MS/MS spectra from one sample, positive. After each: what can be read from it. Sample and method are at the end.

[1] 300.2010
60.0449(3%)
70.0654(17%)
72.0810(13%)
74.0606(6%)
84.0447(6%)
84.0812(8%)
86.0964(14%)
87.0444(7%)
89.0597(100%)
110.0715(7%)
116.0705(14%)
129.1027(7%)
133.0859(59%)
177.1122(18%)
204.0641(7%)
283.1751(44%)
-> Hexaethylene glycol, OCCOCCOCCOCCOCCOCCO; C12H26O7, [M+NH4]+. No standard was run. Estimated probability 0.90. It comes off at 34 s.
Possible structures for C12H26O7 [M+NH4]+ (probability): 0.90 Hexaethylene glycol, OCCOCCOCCOCCOCCOCCO; 0.10 other
Peaks: 87.0444: C4H7O2+; 89.0597: C4H9O2+; 133.0859: C6H13O3+; 283.1751: C12H27O7+

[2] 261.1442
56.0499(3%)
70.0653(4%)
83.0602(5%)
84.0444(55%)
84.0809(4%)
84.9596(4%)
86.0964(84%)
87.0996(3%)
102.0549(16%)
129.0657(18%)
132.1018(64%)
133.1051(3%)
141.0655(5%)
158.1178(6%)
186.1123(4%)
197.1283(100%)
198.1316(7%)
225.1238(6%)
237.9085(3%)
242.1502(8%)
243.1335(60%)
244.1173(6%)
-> Ion C11H21N2O5+, likely [M+H]+ of C11H20N2O5; structure open. Estimated probability 0.98. It comes off at 35 s.
Possible structures for C11H20N2O5 [M+H]+ (probability): 0.43 glutamylisoleucine, CCC(C)C(NC(=O)C(N)CCC(=O)O)C(=O)O; 0.03 Glu-Leu, CC(C)CC(NC(=O)C(N)CCC(=O)O)C(=O)O; 0.03 gamma-Glu-Ile, CCC(C)C(NC(=O)CCC(N)C(=O)O)C(=O)O; 0.51 other
Peaks: 70.0653: C4H8N+; 83.0602: C4H7N2+; 84.0444: C4H6NO+; 84.0809: C5H10N+; 86.0964: C5H12N+; 102.0549: C4H8NO2+; 129.0657: C5H9N2O2+; 132.1018: C6H14NO2+; 141.0655: C6H9N2O2+; 158.1178: C8H16NO2+; 197.1283: C10H17N2O2+; 225.1238: C11H17N2O3+; 243.1335: C11H19N2O4+; 244.1173: C11H18NO5+

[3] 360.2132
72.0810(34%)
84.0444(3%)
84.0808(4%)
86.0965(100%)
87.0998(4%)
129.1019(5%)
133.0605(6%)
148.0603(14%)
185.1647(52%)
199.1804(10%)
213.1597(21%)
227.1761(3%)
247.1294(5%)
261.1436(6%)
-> Ion C16H30N3O6+, likely [M+H]+ of C16H29N3O6; structure open. Estimated probability 0.97. It comes off at 36 s.
Possible structures for C16H29N3O6 [M+H]+ (probability): 0.48 Ile-Val-Glu, CCC(C)C(N)C(=O)NC(C(=O)NC(CCC(=O)O)C(=O)O)C(C)C; 0.06 Leu-Val-Glu, CC(C)CC(N)C(=O)NC(C(=O)NC(CCC(=O)O)C(=O)O)C(C)C; 0.04 Val-Ile-Glu, CCC(C)C(NC(=O)C(N)C(C)C)C(=O)NC(CCC(=O)O)C(=O)O; 0.42 other
Peaks: 72.0810: C4H10N+; 86.0965: C5H12N+; 129.1019: C6H13N2O+; 133.0605: C4H9N2O3+; 148.0603: C5H10NO4+; 185.1647: C10H21N2O+; 199.1804: C11H23N2O+; 213.1597: C11H21N2O2+; 247.1294: C10H19N2O5+; 261.1436: C11H21N2O5+

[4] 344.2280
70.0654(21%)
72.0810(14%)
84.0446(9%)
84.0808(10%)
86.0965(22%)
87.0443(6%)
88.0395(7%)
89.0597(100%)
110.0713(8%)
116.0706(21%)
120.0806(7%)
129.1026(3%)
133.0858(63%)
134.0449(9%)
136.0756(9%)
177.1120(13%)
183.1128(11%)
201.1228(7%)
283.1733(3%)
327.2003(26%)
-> Composition C14H34NO8+; not identified further. Estimated probability 1.00. It comes off at 38 s.
Peaks: 87.0443: C4H7O2+; 89.0597: C4H9O2+; 133.0858: C6H13O3+; 177.1120: C8H17O4+; 327.2003: C14H31O8+

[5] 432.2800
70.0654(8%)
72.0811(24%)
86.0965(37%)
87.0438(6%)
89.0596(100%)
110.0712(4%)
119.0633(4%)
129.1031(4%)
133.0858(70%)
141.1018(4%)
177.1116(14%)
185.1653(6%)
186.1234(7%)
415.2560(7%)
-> Composition C18H42NO10+; not identified further. Estimated probability 1.00. It comes off at 50 s.
Peaks: 87.0438: C4H7O2+; 89.0596: C4H9O2+; 133.0858: C6H13O3+; 177.1116: C8H17O4+; 415.2560: C18H39O10+

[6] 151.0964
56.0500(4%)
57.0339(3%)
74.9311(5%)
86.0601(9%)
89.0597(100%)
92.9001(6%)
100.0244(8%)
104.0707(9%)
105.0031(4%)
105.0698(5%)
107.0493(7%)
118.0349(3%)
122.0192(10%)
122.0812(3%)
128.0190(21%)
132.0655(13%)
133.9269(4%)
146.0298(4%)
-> Ion C6H15O4+, likely [M+H]+ of C6H14O4; structure open. Estimated probability 0.96. It comes off at 50 s.
Possible structures for C6H14O4 [M+H]+ (probability): 0.56 Triethylene glycol, OCCOCCOCCO; 0.44 other
Peaks: 89.0597: C4H9O2+

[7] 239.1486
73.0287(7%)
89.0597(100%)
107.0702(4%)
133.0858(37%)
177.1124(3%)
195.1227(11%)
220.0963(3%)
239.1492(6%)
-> Composition C10H23O6+; not identified further. Class: Organooxygen compounds. May be an in-source fragment. Estimated probability 1.00. It comes off at 51 s.
Peaks: 73.0287: C3H5O2+; 89.0597: C4H9O2+; 133.0858: C6H13O3+; 195.1227: C8H19O5+; 239.1492: C10H23O6+ precursor

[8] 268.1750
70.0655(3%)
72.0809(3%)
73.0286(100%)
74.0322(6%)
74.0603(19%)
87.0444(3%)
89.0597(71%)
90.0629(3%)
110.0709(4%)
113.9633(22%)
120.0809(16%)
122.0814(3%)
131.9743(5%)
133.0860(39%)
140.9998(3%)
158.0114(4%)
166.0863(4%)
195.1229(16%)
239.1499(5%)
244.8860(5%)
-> Ion C11H26NO6+, likely [M+NH4]+ of C11H22O6; structure open. Estimated probability 0.95. It comes off at 55 s.
Possible structures for C11H22O6 [M+NH4]+ (probability): 0.10 CCOCCOCCOCCOCCOC=O (in silico); 0.09 3-[2-[2-[2-(2-hydroxyethoxy)ethoxy]ethoxy]ethoxy]propanal, O=CCCOCCOCCOCCOCCO; 0.04 2-[2-[2-[2-(oxiran-2-ylmethoxy)ethoxy]ethoxy]ethoxy]ethanol, OCCOCCOCCOCCOCC1CO1; 0.77 other
Peaks: 73.0286: C3H5O2+; 89.0597: C4H9O2+; 133.0860: C6H13O3+; 166.0863: C9H12NO2+; 195.1229: C8H19O5+; 239.1499: C10H23O6+

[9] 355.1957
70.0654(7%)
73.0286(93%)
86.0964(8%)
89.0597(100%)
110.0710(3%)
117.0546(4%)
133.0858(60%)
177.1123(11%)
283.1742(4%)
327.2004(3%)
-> Ion C15H31O9+, likely [M+H]+ of C15H30O9; structure open. Estimated probability 0.98. It comes off at 57 s.
Possible structures for C15H30O9 [M+H]+ (probability): 0.22 O=COCCOCCOCCOCCOCCOCCOCCO (in silico); 0.78 other
Peaks: 73.0286: C3H5O2+; 89.0597: C4H9O2+; 117.0546: C5H9O3+; 133.0858: C6H13O3+; 177.1123: C8H17O4+

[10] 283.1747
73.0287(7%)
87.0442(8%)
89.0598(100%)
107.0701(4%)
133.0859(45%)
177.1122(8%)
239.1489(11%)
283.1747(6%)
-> C12H26O7, seen as [M+H]+. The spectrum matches Hexaethylene glycol, OCCOCCOCCOCCOCCOCCO (MSI level 2). It comes off at 69 s.
Peaks: 87.0442: C4H7O2+; 89.0598: C4H9O2+; 133.0859: C6H13O3+; 177.1122: C8H17O4+; 239.1489: C10H23O6+; 283.1747: C12H27O7+ precursor

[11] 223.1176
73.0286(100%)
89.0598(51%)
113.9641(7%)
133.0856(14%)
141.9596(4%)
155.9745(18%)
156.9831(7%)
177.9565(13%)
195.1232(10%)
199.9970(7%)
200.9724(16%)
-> Ion C9H19O6+, likely [M+H]+ of C9H18O6; structure open. Estimated probability 0.93. It comes off at 88 s.
Possible structures for C9H18O6 [M+H]+ (probability): 0.62 2-[2-[2-(2-hydroxyethoxy)ethoxy]ethoxy]ethyl formate, O=COCCOCCOCCOCCO; 0.38 other
Peaks: 73.0286: C3H5O2+; 89.0598: C4H9O2+; 133.0856: C6H13O3+; 195.1232: C8H19O5+

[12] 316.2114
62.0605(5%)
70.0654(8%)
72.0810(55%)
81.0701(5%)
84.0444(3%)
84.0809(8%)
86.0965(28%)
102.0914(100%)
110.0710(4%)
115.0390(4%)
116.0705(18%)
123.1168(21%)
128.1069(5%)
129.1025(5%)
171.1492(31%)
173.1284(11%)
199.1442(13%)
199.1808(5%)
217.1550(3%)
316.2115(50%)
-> Ion C16H30NO5+, likely [M+H]+ of C16H29NO5; structure open. Class: Fatty Acyls. Estimated probability 0.91. It comes off at 90 s.
Possible structures for C16H29NO5 [M+H]+ (probability): 0.10 COC(=O)CCC(=O)OCCN1C(C)(C)CC(O)CC1(C)C; 0.04 CC1(C)CC(OC(=O)CCCC(=O)O)CC(C)(C)N1CCO (in silico); 0.04 COC(=O)CCC(=O)OC1CC(C)(C)N(CCO)C(C)(C)C1 (in silico); 0.82 other
Peaks: 62.0605: C2H8NO+; 70.0654: C4H8N+; 72.0810: C4H10N+; 81.0701: C6H9+; 84.0809: C5H10N+; 86.0965: C5H12N+; 102.0914: C5H12NO+; 115.0390: C5H7O3+; 116.0705: C5H10NO2+; 123.1168: C9H15+; 128.1069: C7H14NO+; 316.2115: C16H30NO5+ precursor

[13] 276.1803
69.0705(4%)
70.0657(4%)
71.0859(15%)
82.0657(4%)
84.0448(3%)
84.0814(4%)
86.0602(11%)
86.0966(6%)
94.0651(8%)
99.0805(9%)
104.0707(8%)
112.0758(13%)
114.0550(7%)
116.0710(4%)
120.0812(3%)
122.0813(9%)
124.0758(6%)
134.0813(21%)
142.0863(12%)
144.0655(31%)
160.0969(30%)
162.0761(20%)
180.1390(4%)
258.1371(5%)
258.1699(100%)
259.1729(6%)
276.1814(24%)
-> Ion C13H26NO5+, likely [M+H]+ of C13H25NO5; structure open. Estimated probability 0.98. It comes off at 100 s.
Peaks: 69.0705: C5H9+; 70.0657: C4H8N+; 71.0859: C5H11+; 86.0602: C4H8NO+; 86.0966: C5H12N+; 94.0651: C6H8N+; 99.0805: C6H11O+; 104.0707: C4H10NO2+; 112.0758: C6H10NO+; 114.0550: C5H8NO2+; 116.0710: C5H10NO2+; 122.0813: C4H12NO3+; 124.0758: C7H10NO+; 134.0813: C5H12NO3+; 142.0863: C7H12NO2+; 144.0655: C6H10NO3+; 160.0969: C7H14NO3+; 162.0761: C6H12NO4+; 180.1390: C11H18NO+; 258.1699: C13H24NO4+; 276.1814: C13H26NO5+ precursor

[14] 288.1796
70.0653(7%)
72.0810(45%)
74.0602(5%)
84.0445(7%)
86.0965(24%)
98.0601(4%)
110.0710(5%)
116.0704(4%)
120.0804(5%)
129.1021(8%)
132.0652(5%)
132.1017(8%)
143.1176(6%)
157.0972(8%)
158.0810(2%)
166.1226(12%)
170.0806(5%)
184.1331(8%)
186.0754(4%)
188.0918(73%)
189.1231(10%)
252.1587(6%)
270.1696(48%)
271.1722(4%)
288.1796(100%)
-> Composition C14H26NO5+; not identified further. Estimated probability 0.99. It comes off at 102 s.
Peaks: 70.0653: C4H8N+; 72.0810: C4H10N+; 74.0602: C3H8NO+; 84.0445: C4H6NO+; 86.0965: C5H12N+; 98.0601: C5H8NO+; 116.0704: C5H10NO2+; 120.0804: C8H10N+; 132.0652: C5H10NO3+; 132.1017: C6H14NO2+; 166.1226: C10H16NO+; 170.0806: C8H12NO3+; 184.1331: C10H18NO2+; 186.0754: C8H12NO4+; 188.0918: C8H14NO4+; 252.1587: C14H22NO3+; 270.1696: C14H24NO4+; 288.1796: C14H26NO5+ precursor

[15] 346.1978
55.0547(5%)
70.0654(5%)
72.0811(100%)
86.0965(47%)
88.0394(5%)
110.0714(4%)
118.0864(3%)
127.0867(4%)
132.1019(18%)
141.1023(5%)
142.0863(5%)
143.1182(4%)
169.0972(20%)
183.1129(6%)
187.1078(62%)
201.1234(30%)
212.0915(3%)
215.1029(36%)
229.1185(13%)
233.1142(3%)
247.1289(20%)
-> Ion C15H28N3O6+, likely [M+H]+ of C15H27N3O6; structure open. Estimated probability 1.00. It comes off at 103 s.
Possible structures for C15H27N3O6 [M+H]+ (probability): 0.09 Val-Asp-Ile, CCC(C)C(NC(=O)C(CC(=O)O)NC(=O)C(N)C(C)C)C(=O)O; 0.07 Val-Asp-Leu, CC(C)CC(NC(=O)C(CC(=O)O)NC(=O)C(N)C(C)C)C(=O)O; 0.84 other
Peaks: 55.0547: C4H7+; 70.0654: C4H8N+; 72.0811: C4H10N+; 86.0965: C5H12N+; 88.0394: C3H6NO2+; 127.0867: C6H11N2O+; 132.1019: C6H14NO2+; 141.1023: C7H13N2O+; 142.0863: C7H12NO2+; 143.1182: C7H15N2O+; 169.0972: C8H13N2O2+; 183.1129: C9H15N2O2+; 187.1078: C8H15N2O3+; 201.1234: C9H17N2O3+; 215.1029: C9H15N2O4+; 229.1185: C10H17N2O4+; 247.1289: C10H19N2O5+

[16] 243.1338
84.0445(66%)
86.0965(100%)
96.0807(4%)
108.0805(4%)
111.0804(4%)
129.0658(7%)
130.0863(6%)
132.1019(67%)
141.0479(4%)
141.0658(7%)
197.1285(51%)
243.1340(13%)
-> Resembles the [M+H]+ spectrum of Pyroglutamylvaline (CC(C)C(NC(=O)C1CCC(=O)N1)C(=O)O, m/z 229.1183); the precursor differs by +CH2. 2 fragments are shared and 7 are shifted. Formula C11H18N2O4, [M+H]+. Suggests one more CH2 (methylated form or homolog). The formula is firmer than the structure. It comes off at 105 s.
Peaks: 84.0445: C4H6NO+; 86.0965: C5H12N+; 129.0658: C5H9N2O2+; 130.0863: C6H12NO2+; 132.1019: C6H14NO2+; 197.1285: C10H17N2O2+; 243.1340: C11H19N2O4+ precursor

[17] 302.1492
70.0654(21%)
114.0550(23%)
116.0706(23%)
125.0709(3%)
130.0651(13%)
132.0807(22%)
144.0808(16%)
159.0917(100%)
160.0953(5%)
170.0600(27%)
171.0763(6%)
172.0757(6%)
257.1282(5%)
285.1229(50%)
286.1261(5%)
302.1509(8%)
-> Level 3: C16H19N3O3 | [M+H]+ | trp-pro or isomer | C1CCN(C(=O)C(N)Cc2c[nH]c3ccccc23)C1C(=O)O. It comes off at 111 s.
Peaks: 132.0807: C9H10N+; 144.0808: C10H10N+; 159.0917: C10H11N2+; 170.0600: C11H8NO+; 257.1282: C15H17N2O2+; 285.1229: C16H17N2O3+; 302.1509: C16H20N3O3+ precursor

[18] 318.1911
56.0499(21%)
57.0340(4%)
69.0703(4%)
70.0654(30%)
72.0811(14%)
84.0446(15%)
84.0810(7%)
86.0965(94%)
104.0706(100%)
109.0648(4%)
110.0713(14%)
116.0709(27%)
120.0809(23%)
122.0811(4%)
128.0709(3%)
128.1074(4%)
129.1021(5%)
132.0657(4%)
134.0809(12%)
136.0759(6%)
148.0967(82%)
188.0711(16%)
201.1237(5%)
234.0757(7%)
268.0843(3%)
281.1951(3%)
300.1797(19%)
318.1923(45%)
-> Tentative composition C15H28NO6+. Estimated probability 0.51. It comes off at 113 s.
Peaks: 56.0499: C3H6N+; 57.0340: C3H5O+; 69.0703: C5H9+; 70.0654: C4H8N+; 72.0811: C4H10N+; 84.0446: C4H6NO+; 84.0810: C5H10N+; 86.0965: C5H12N+; 104.0706: C4H10NO2+; 116.0709: C5H10NO2+; 120.0809: C8H10N+; 122.0811: C4H12NO3+; 128.1074: C7H14NO+; 132.0657: C5H10NO3+; 134.0809: C5H12NO3+; 136.0759: C8H10NO+; 148.0967: C6H14NO3+; 300.1797: C15H26NO5+; 318.1923: C15H28NO6+ precursor

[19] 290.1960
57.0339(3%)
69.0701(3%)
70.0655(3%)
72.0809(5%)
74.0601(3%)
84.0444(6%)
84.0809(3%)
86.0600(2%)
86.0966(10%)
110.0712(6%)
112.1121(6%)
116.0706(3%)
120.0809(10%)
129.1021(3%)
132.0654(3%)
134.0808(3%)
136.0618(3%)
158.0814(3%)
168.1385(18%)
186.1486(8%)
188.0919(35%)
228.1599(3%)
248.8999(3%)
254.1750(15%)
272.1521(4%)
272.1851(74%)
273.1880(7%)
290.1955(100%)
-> Ion C14H28NO5+, likely [M+H]+ of C14H27NO5; structure open. Estimated probability 0.73. It comes off at 114 s.
Peaks: 69.0701: C5H9+; 70.0655: C4H8N+; 72.0809: C4H10N+; 74.0601: C3H8NO+; 84.0444: C4H6NO+; 84.0809: C5H10N+; 86.0966: C5H12N+; 112.1121: C7H14N+; 116.0706: C5H10NO2+; 120.0809: C8H10N+; 168.1385: C10H18NO+; 186.1486: C10H20NO2+; 188.0919: C8H14NO4+; 254.1750: C14H24NO3+; 272.1851: C14H26NO4+; 290.1955: C14H28NO5+ precursor

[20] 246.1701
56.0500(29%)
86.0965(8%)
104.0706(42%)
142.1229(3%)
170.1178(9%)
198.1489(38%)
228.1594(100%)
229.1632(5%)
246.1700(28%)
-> Tentative composition C12H24NO4+. Estimated probability 0.85. It comes off at 115 s.
Peaks: 56.0500: C3H6N+; 86.0965: C5H12N+; 104.0706: C4H10NO2+; 170.1178: C9H16NO2+; 198.1489: C11H20NO2+; 228.1594: C12H22NO3+; 246.1700: C12H24NO4+ precursor

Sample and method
Source given for the study: environmental samples
Mass spectrometer: Q Exactive
Preparation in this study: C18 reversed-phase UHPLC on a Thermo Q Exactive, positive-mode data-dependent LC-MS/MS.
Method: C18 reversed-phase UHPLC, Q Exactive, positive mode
Title: EMP 500 Metabolomics
